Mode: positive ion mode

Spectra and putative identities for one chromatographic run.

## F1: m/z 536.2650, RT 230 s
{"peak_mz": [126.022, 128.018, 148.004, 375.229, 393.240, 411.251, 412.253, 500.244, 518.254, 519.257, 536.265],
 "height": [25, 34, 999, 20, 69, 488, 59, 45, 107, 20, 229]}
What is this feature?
[M+Na]+ of C26H43NO7S; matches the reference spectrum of CC(CCC(=O)NCCS(=O)(=O)O)C1CCC2C3C(O)CC4CC(=O)CCC4(C)C3CC(O)C12C.

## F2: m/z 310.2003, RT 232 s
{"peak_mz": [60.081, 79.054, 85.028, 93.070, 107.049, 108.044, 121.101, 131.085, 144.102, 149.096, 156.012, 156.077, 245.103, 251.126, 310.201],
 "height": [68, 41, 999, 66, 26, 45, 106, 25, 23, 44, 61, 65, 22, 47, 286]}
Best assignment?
The ion is C17H28NO4+. Class: Fatty Acyls.

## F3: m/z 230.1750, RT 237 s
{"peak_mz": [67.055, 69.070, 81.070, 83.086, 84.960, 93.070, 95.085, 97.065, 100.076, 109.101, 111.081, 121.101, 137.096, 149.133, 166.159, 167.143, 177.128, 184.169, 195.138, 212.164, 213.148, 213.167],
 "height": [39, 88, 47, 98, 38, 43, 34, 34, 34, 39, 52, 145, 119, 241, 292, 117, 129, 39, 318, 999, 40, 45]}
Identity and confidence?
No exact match. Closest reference: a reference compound, CCCC(C)CC(CN)CC(=O)O ([M+H]+ 188.1645), shifted by +42.0106 (+C2H2O). Formula C12H23NO3, [M+H]+. Treat the relationship as a lead only.

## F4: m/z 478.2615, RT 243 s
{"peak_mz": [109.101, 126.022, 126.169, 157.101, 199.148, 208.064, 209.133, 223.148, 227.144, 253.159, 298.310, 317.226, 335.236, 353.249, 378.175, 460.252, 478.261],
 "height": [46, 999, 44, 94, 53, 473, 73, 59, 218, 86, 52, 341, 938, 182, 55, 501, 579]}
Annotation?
Assigned ions: 460.252 C26H38NO4S+, 335.236 C24H31O+, 317.226 C24H29+, 227.144 C16H19O+, 208.064 C7H14NO4S+, 126.022 C2H8NO3S+. The ion is C26H40NO5S+. Class: Steroids and steroid derivatives.

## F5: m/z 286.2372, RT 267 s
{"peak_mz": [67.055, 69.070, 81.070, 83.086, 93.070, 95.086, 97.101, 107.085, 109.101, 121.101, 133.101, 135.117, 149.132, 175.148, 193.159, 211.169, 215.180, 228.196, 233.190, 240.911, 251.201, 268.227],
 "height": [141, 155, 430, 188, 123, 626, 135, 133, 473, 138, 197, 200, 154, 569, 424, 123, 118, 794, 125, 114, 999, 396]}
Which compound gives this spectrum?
The ion is C16H32NO3+.

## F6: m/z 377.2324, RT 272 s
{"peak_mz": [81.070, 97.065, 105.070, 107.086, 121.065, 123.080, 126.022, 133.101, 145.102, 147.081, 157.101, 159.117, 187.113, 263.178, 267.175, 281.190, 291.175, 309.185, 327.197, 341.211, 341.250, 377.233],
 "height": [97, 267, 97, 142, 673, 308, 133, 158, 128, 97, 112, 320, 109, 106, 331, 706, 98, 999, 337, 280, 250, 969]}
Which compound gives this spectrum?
Peaks explained: 309.185 C21H25O2+, 281.190 C20H25O+. The ion is C22H33O5+. Class: Steroids and steroid derivatives.

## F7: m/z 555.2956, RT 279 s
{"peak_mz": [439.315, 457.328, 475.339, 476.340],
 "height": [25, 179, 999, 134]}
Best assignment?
C27H48NaO8S+; most likely C27H48O8S as [M+Na]+. No structure assigned. Class: Steroids and steroid derivatives.

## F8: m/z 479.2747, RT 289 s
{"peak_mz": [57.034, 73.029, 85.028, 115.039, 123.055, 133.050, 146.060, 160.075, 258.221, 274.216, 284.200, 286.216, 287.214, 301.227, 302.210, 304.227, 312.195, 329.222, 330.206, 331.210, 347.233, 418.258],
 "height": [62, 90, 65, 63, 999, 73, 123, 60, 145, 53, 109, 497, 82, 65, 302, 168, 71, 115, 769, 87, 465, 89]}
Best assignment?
The ion is C25H39N2O7+.

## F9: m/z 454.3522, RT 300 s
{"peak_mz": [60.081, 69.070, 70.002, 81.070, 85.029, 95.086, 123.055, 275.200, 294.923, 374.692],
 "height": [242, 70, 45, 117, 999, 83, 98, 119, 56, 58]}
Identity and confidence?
Level 3: CAR 19:2;O | C26H47NO5 | [M+H]+. Only the carbons, unsaturation and extra oxygens of the chain are known.

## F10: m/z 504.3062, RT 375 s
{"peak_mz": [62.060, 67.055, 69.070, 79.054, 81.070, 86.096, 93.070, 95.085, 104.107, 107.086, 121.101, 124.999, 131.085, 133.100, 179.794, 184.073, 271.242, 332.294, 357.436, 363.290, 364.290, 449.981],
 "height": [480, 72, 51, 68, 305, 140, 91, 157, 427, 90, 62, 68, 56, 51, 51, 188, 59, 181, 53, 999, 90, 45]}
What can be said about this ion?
The ion is C25H47NO7P+. Class: Glycerophospholipids.

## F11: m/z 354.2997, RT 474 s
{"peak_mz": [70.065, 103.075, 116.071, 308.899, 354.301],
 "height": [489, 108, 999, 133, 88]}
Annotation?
The ion is C21H40NO3+. Class: Carboxylic acids and derivatives.
